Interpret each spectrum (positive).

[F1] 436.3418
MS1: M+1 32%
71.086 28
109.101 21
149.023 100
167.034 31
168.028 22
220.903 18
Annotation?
The ion is C26H46NO4+. Estimated probability 1.00. Elutes at 4.6 min. Collision energy 30.
Peak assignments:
- 71.086: C5H11+
- 109.101: C8H13+
- 149.023: C8H5O3+
- 167.034: C8H7O4+
- 168.028: C7H6NO4+

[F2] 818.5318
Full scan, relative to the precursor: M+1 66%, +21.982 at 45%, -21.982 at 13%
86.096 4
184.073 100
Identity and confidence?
Lipid PC 38:8;O (C46H76NO9P, [M+H]+); chains and positions are not fixed. Estimated probability 0.94. Elutes at 4.8 min. Collision energy 30.
Peak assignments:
- 184.073: C5H15NO4P+

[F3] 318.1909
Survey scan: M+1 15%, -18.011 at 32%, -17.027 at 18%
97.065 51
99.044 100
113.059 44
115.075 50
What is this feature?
The ion is C15H28NO6+. Estimated probability 0.95. Elutes at 4.8 min. Collision energy 30.
Peak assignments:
- 97.065: C6H9O+
- 99.044: C5H7O2+
- 113.059: C6H9O2+
- 115.075: C6H11O2+

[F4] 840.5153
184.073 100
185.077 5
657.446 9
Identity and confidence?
The ion is C46H76NNaO9P+. Likely class: Glycerophospholipids. Another ion of the same compound would help confirm this. Estimated probability 0.92. Elutes at 4.9 min. Collision energy 30.

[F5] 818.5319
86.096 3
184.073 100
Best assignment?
Lipid PC 38:8;O (C46H76NO9P, [M+H]+); chains and positions are not fixed. Estimated probability 0.94. Elutes at 4.7 min. Collision energy 30.
Peak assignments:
- 184.073: C5H15NO4P+

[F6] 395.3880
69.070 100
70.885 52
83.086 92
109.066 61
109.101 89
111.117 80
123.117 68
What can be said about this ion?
The ion is C26H51O2+. Estimated probability 0.98. Elutes at 5.0 min. Collision energy 30.
Peak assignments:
- 69.070: C5H9+
- 83.086: C6H11+
- 109.101: C8H13+
- 111.117: C8H15+
- 123.117: C9H15+

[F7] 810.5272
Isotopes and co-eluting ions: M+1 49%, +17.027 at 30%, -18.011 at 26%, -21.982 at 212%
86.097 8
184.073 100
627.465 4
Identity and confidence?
The ion is C42H78NNaO10P+. Likely class: Glycerophospholipids. Another ion of the same compound would help confirm this. Estimated probability 0.93. Elutes at 5.0 min. Collision energy 30.
Peak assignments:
- 86.097: C5H12N+

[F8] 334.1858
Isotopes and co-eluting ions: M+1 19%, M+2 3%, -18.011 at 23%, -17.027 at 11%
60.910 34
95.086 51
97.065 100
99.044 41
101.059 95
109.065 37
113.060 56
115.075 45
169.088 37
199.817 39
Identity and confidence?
The ion is C15H28NO7+. Estimated probability 0.97. Elutes at 4.8 min. Collision energy 30.
Peak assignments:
- 95.086: C7H11+
- 97.065: C6H9O+
- 99.044: C5H7O2+
- 101.059: C5H9O2+
- 109.065: C7H9O+
- 113.060: C6H9O2+
- 115.075: C6H11O2+
- 169.088: C12H11N+•

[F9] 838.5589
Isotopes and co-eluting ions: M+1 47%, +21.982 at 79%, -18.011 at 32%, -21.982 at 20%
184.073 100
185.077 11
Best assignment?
The ion is C46H81NO10P+. Estimated probability 0.97. Elutes at 4.7 min. Collision energy 30.
Peak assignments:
- 184.073: C5H15NO4P+

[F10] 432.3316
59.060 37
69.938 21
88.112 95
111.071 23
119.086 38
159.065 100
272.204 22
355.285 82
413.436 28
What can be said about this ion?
The ion is C23H46NO6+. Estimated probability 0.98. Elutes at 4.6 min. Collision energy 30.
Peak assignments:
- 119.086: C9H11+
- 159.065: C7H11O4+

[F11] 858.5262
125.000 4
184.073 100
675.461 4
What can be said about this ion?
The ion is C46H78NNaO10P+. Likely class: Glycerophospholipids. Another ion of the same compound would help confirm this. Estimated probability 0.95. Elutes at 5.0 min. Collision energy 30.

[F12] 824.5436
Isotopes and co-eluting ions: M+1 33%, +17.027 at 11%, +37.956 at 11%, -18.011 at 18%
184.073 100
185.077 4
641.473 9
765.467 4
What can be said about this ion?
The ion is C45H79NO10P+. Estimated probability 1.00. Elutes at 4.8 min. Collision energy 30.
Peak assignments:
- 184.073: C5H15NO4P+
- 641.473: C33H70O9P+

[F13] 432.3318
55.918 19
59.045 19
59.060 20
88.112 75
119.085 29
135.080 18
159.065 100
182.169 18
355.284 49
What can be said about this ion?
The ion is C23H46NO6+. Estimated probability 0.98. Elutes at 4.7 min. Collision energy 30.
Peak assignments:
- 119.085: C9H11+
- 135.080: C9H11O+
- 159.065: C7H11O4+
- 355.284: C21H39O4+

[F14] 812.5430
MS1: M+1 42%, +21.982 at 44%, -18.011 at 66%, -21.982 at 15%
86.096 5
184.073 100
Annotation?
The ion is C44H79NO10P+. Estimated probability 0.97. Elutes at 4.9 min. Collision energy 30.
Peak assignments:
- 86.096: C5H12N+
- 184.073: C5H15NO4P+

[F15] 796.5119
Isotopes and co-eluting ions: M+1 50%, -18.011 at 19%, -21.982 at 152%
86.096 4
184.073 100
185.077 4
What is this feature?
The ion is C43H75NO10P+. Estimated probability 0.98. Elutes at 4.8 min. Collision energy 30.
Peak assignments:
- 184.073: C5H15NO4P+
Possible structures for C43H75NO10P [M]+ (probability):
- CCCc1cc(C)c(CCCCCCCCC(=O)OCC(COP(=O)(O)OCC[N+](C)(C)C)OC(=O)CCCCCCCCc2oc(CCC)c(C)c2C)o1 (in silico), p=0.06
- CCCc1cc(C)c(CCCCCCCCC(=O)OC(COC(=O)CCCCCCCCc2oc(CCC)c(C)c2C)COP(=O)(O)OCC[N+](C)(C)C)o1 (in silico), p=0.05
- none of these, p=0.89

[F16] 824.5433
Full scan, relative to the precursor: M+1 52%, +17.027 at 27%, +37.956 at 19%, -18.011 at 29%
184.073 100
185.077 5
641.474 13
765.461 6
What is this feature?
The ion is C45H79NO10P+. Estimated probability 1.00. Elutes at 4.7 min. Collision energy 30.
Peak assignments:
- 184.073: C5H15NO4P+
- 641.474: C33H70O9P+

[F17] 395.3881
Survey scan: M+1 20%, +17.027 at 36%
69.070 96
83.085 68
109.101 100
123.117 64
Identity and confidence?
The ion is C26H51O2+. Estimated probability 0.99. Elutes at 4.7 min. Collision energy 30.
Peak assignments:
- 69.070: C5H9+
- 83.085: C6H11+
- 109.101: C8H13+
- 123.117: C9H15+

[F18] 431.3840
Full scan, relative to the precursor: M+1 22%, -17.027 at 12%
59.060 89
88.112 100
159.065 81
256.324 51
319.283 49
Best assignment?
Formula only (level 4): ion C24H51N2O4+; adduct uncertain. Elutes at 4.7 min. Collision energy 30.
Peak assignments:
- 59.060: C2H7N2+
- 88.112: C5H14N+
- 159.065: C7H11O4+
- 319.283: C18H39O4+

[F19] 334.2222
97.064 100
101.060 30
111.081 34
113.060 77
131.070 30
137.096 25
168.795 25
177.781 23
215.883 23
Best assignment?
The ion is C16H32NO6+. Estimated probability 0.95. Elutes at 4.8 min. Collision energy 30.
Peak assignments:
- 97.064: C6H9O+
- 101.060: C5H9O2+
- 111.081: C7H11O+
- 113.060: C6H9O2+
- 131.070: C6H11O3+
- 137.096: C9H13O+

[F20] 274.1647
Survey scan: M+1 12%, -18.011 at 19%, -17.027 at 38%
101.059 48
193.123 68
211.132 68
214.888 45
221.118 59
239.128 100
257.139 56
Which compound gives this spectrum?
C13H24NO5+; most likely C13H20O5 as [M+NH4]+. No structure assigned. Estimated probability 0.96. Elutes at 4.8 min. Collision energy 30.
Peak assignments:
- 101.059: C5H9O2+
- 193.123: C12H17O2+
- 211.132: C12H19O3+
- 239.128: C13H19O4+

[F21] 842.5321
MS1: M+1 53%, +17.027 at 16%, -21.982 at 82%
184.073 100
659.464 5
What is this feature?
The ion is C46H78NNaO9P+. Another ion of the same compound would help confirm this. Estimated probability 0.91. Elutes at 5.0 min. Collision energy 30.

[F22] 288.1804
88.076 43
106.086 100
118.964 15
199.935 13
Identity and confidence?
The ion is C14H26NO5+. Estimated probability 0.91. Elutes at 4.6 min. Collision energy 30.
Peak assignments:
- 88.076: C4H10NO+
- 106.086: C4H12NO2+

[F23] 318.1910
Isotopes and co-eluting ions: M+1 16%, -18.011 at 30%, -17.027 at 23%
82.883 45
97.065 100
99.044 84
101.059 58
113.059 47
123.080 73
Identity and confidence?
Best ion formula, uncertain: C15H28NO6+. Estimated probability 0.87. Elutes at 4.6 min. Collision energy 30.
Peak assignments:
- 97.065: C6H9O+
- 99.044: C5H7O2+
- 101.059: C5H9O2+
- 113.059: C6H9O2+
- 123.080: C8H11O+

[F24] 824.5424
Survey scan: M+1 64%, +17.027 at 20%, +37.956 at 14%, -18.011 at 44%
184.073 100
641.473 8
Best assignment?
The ion is C45H79NO10P+. Likely class: Glycerophospholipids. Estimated probability 1.00. Elutes at 4.6 min. Collision energy 30.
Peak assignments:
- 184.073: C5H15NO4P+
- 641.473: C33H70O9P+

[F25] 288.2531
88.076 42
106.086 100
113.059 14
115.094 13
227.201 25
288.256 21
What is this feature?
[M+H]+ of C16H33NO3: Lauryl diethanolamide, CCCCCCCCCCCC(=O)N(CCO)CCO, or an isomer much like it. Likely class: Fatty Acyls. Estimated probability 0.98. Elutes at 4.8 min. Collision energy 30.
Peak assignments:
- 88.076: C4H10NO+
- 106.086: C4H12NO2+
- 113.059: C6H9O2+
- 227.201: C14H27O2+
- 288.256: C16H34NO3+ (precursor)
Possible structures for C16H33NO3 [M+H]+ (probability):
- Lauryl diethanolamide, CCCCCCCCCCCC(=O)N(CCO)CCO, p=0.16
- none of these, p=0.84

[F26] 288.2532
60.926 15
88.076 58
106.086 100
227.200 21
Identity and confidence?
[M+H]+ of C16H33NO3: Lauryl diethanolamide, CCCCCCCCCCCC(=O)N(CCO)CCO, or an isomer much like it. Estimated probability 0.99. Elutes at 4.7 min. Collision energy 30.
Peak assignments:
- 88.076: C4H10NO+
- 106.086: C4H12NO2+
- 227.200: C14H27O2+
Possible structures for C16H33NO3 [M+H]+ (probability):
- Lauryl diethanolamide, CCCCCCCCCCCC(=O)N(CCO)CCO, p=0.16
- none of these, p=0.84

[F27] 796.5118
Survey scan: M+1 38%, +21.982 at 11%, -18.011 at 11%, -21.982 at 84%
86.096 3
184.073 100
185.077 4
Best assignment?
The ion is C43H75NO10P+. Estimated probability 0.98. Elutes at 4.9 min. Collision energy 30.
Peak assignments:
- 184.073: C5H15NO4P+
Possible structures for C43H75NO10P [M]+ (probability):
- CCCc1cc(C)c(CCCCCCCCC(=O)OCC(COP(=O)(O)OCC[N+](C)(C)C)OC(=O)CCCCCCCCc2oc(CCC)c(C)c2C)o1 (in silico), p=0.06
- CCCc1cc(C)c(CCCCCCCCC(=O)OC(COC(=O)CCCCCCCCc2oc(CCC)c(C)c2C)COP(=O)(O)OCC[N+](C)(C)C)o1 (in silico), p=0.05
- none of these, p=0.89

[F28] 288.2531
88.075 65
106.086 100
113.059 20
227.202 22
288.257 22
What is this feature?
[M+H]+ of C16H33NO3: Lauryl diethanolamide, CCCCCCCCCCCC(=O)N(CCO)CCO, or an isomer much like it. Estimated probability 0.99. Elutes at 4.9 min. Collision energy 30.
Peak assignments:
- 88.075: C4H10NO+
- 106.086: C4H12NO2+
- 113.059: C6H9O2+
Possible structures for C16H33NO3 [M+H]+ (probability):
- Lauryl diethanolamide, CCCCCCCCCCCC(=O)N(CCO)CCO, p=0.16
- none of these, p=0.84

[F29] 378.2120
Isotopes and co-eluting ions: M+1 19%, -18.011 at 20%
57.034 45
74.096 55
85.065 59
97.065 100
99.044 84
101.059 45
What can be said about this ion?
The ion is C17H32NO8+. Estimated probability 0.98. Elutes at 4.7 min. Collision energy 30.
Peak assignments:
- 57.034: C3H5O+
- 85.065: C5H9O+
- 97.065: C6H9O+
- 99.044: C5H7O2+
- 101.059: C5H9O2+

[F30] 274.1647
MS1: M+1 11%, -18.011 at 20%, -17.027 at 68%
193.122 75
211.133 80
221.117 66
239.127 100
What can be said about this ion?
C13H24NO5+; most likely C13H20O5 as [M+NH4]+. No structure assigned. Estimated probability 0.98. Elutes at 4.6 min. Collision energy 30.
Peak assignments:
- 193.122: C12H17O2+
- 211.133: C12H19O3+
- 221.117: C13H17O3+
- 239.127: C13H19O4+

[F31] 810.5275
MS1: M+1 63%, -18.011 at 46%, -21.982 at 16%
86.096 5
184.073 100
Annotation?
The ion is C44H77NO10P+. Estimated probability 1.00. Elutes at 4.6 min. Collision energy 30.
Peak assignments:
- 86.096: C5H12N+
- 184.073: C5H15NO4P+
Possible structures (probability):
- CCCCCCCCCCCCCCCC(=O)OCC(COP(=O)([O-])OCC[N+](C)(C)C)OC(=O)CCCC=CCC1C=CC(=O)C1=CC1OC1CCCCC as [M+H]+, p=0.10
- CCCCCC(=O)C=CC=CCCCCCCCC(=O)OCC(COP(=O)(O)OCC[N+](C)(C)C)OC(=O)CCCCCCCCc1oc(CCC)c(C)c1C as [M+H]+, p=0.09
- CCC=CCC(O)C=CC=CCCCCCCCC(=O)OC(COC(=O)CCCCCCCCc1oc(CCC)c(C)c1C)COP(=O)(O)OCC[N+](C)(C)C as [M+H]+, p=0.07
- CCC=CCC=CC=CC(O)CCCCCCCC(=O)OC(COC(=O)CCCCCCCCc1oc(CCC)c(C)c1C)COP(=O)(O)OCC[N+](C)(C)C as [M+H]+, p=0.07
- CCCCCC=CC=CC(=O)CCCCCCCC(=O)OCC(COP(=O)(O)OCC[N+](C)(C)C)OC(=O)CCCCCCCCc1oc(CCC)c(C)c1C as [M+H]+, p=0.07
- none of these, p=0.60

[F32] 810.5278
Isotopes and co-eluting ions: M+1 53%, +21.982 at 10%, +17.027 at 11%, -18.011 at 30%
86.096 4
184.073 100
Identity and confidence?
The ion is C44H77NO10P+. Likely class: Glycerophospholipids. Estimated probability 0.98. Elutes at 4.7 min. Collision energy 30.
Peak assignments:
- 184.073: C5H15NO4P+
Possible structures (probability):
- PC(DiMe(9,3)/DiMe(9,3)), CCCc1oc(CCCCCCCCC(=O)OCC(COP(=O)(O)OCC[N+](C)(C)C)OC(=O)CCCCCCCCc2oc(CCC)c(C)c2C)c(C)c1C as [M]+, p=0.16
- CCCCCC(=O)C=CC=CCCCCCCCC(=O)OCC(COP(=O)(O)OCC[N+](C)(C)C)OC(=O)CCCCCCCCc1oc(CCC)c(C)c1C as [M+H]+, p=0.05
- CCCCCC(=O)C=CC=CCCCCCCCC(=O)OC(COC(=O)CCCCCCCCc1oc(CCC)c(C)c1C)COP(=O)(O)OCC[N+](C)(C)C as [M+H]+, p=0.05
- CCCCCC=CCC1C=CC(=O)C1=CC1OC1CCCC(=O)OC(COC(=O)CCCCCCCCCCCCCCC)COP(=O)(O)OCC[N+](C)(C)C as [M]+, p=0.04
- CCC=CCC=CC=CC(O)CCCCCCCC(=O)OC(COC(=O)CCCCCCCCc1oc(CCC)c(C)c1C)COP(=O)(O)OCC[N+](C)(C)C as [M+H]+, p=0.04
- none of these, p=0.66

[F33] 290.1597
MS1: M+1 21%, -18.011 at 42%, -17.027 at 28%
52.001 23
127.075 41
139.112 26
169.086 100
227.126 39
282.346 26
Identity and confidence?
The ion is C13H24NO6+. Estimated probability 0.95. Elutes at 4.7 min. Collision energy 30.
Peak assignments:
- 127.075: C7H11O2+
- 139.112: C9H15O+
- 169.086: C9H13O3+

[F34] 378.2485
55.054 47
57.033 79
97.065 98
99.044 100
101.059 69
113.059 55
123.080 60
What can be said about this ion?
C18H36NO7+; most likely C18H32O7 as [M+NH4]+. No structure assigned. Estimated probability 0.91. Elutes at 5.0 min. Collision energy 30.
Peak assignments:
- 55.054: C4H7+
- 57.033: C3H5O+
- 97.065: C6H9O+
- 99.044: C5H7O2+
- 101.059: C5H9O2+
- 113.059: C6H9O2+
- 123.080: C8H11O+

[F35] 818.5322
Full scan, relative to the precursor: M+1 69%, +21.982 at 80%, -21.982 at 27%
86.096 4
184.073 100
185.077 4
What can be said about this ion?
Lipid PC 38:8;O (C46H76NO9P, [M+H]+); chains and positions are not fixed. Estimated probability 0.94. Elutes at 4.9 min. Collision energy 30.
Peak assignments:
- 86.096: C5H12N+
- 184.073: C5H15NO4P+

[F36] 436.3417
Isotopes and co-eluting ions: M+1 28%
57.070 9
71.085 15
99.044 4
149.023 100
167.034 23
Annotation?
C26H46NO4+; most likely C26H42O4 as [M+NH4]+. No structure assigned. Estimated probability 0.97. Elutes at 4.8 min. Collision energy 30.
Peak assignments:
- 57.070: C4H9+
- 71.085: C5H11+
- 149.023: C8H5O3+
- 167.034: C8H7O4+

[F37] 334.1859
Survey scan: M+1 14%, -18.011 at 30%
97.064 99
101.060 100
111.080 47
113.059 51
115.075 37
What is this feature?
The ion is C15H28NO7+. Estimated probability 0.97. Elutes at 4.6 min. Collision energy 30.
Peak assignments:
- 97.064: C6H9O+
- 101.060: C5H9O2+
- 111.080: C7H11O+
- 113.059: C6H9O2+
- 115.075: C6H11O2+

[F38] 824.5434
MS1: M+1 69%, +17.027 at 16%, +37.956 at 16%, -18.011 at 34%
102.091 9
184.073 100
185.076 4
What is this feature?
The ion is C45H79NO10P+. Estimated probability 1.00. Elutes at 4.9 min. Collision energy 30.
Peak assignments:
- 102.091: C5H12NO+
- 184.073: C5H15NO4P+

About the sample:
Organism: Caenorhabditis elegans
MS platform: Thermo Orbitrap ID-X Tribrid
Method: positive mode lipidomics, C18
Time: day 1 adult
Medium: NGM plates with OP50, 51 mM NaCl
Genotype: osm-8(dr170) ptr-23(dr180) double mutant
Material: whole worms (day 1 adults)
Sample: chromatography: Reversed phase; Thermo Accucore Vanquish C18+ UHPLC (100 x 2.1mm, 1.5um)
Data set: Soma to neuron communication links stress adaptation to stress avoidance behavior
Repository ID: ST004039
